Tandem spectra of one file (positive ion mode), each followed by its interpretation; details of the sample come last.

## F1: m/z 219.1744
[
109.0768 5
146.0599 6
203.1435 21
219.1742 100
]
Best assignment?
Composition C15H23O+; not identified further. It comes off at 3.6 min.
Peak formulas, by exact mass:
  203.1435 = C14H19O+ (loss of CH4)
  219.1742 = precursor

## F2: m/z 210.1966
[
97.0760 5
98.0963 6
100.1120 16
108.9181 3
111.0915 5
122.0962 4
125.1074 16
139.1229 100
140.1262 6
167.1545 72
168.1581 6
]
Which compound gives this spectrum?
Composition C12H24N3+; not identified further. It comes off at 3.6 min.
Peak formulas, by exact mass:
  97.0760 = C5H9N2+ (loss of C7H15N)
  98.0963 = C6H12N+ (loss of C6H12N2)
  100.1120 = C6H14N+ (loss of C6H10N2)
  111.0915 = C6H11N2+ (loss of C6H13N)
  122.0962 = C8H12N+ (loss of C4H12N2)
  125.1074 = C7H13N2+ (loss of C5H11N)
  139.1229 = C8H15N2+ (loss of C4H9N)
  167.1545 = C10H19N2+ (loss of C2H5N)

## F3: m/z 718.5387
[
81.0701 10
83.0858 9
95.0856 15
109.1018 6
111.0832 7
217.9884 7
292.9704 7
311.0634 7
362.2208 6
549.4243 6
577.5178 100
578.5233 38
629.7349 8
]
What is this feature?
Fragments are those of a phosphatidylethanolamine. Mass fits PE 34:1, C39H76NO8P, as [M+H]+. It comes off at 3.7 min.
Peak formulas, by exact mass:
  81.0701 = C6H9+
  83.0858 = C6H11+
  95.0856 = C7H11+
  109.1018 = C8H13+
  577.5178 = C37H69O4+ (loss of C2H8NO4P)

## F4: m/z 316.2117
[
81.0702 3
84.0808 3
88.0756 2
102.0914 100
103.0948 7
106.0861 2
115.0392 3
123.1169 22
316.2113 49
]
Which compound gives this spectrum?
Ion C16H30NO5+, likely [M+H]+ of C16H29NO5; structure open. It comes off at 3.7 min.
Peak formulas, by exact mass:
  102.0914 = C5H12NO+
  123.1169 = C9H15+ (loss of C7H15NO5)
  316.2113 = precursor
Ranked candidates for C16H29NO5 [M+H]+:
  COC(=O)CCC(=O)OCCN1C(C)(C)CC(O)CC1(C)C (0.11)
  CC1(C)CC(OC(=O)CCCC(=O)O)CC(C)(C)N1CCO (in silico) (0.03)
  COC(=O)CCC(=O)OC1CC(C)(C)N(CCO)C(C)(C)C1 (in silico) (0.03)
  other (0.83)

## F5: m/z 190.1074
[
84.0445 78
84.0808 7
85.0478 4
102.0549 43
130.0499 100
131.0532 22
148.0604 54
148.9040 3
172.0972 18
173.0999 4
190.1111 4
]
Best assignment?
Composition C8H16NO4+; not identified further. It comes off at 4.0 min.
Peak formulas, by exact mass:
  84.0445 = C4H6NO+ (loss of C4H10O3)
  84.0808 = C5H10N+ (loss of C3H6O4)
  102.0549 = C4H8NO2+ (loss of C4H8O2)
  130.0499 = C5H8NO3+ (loss of C3H8O)
  148.0604 = C5H10NO4+ (loss of C3H6)
  172.0972 = C8H14NO3+ (loss of H2O)

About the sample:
Species: Homo sapiens
Acquired on: Q Exactive
Preparation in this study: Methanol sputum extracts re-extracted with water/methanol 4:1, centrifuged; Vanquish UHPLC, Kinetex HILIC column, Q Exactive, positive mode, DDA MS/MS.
Method: HILIC positive DDA Q Exactive
Aspergillus reads: present
Treatment: tobramycin
Extract: methanol, then water/methanol 4:1
Material: sputum
Clinical group: cystic fibrosis
Data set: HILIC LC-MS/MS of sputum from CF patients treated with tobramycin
Tags: Cystic fibrosis, HILIC, Sputum
Accession: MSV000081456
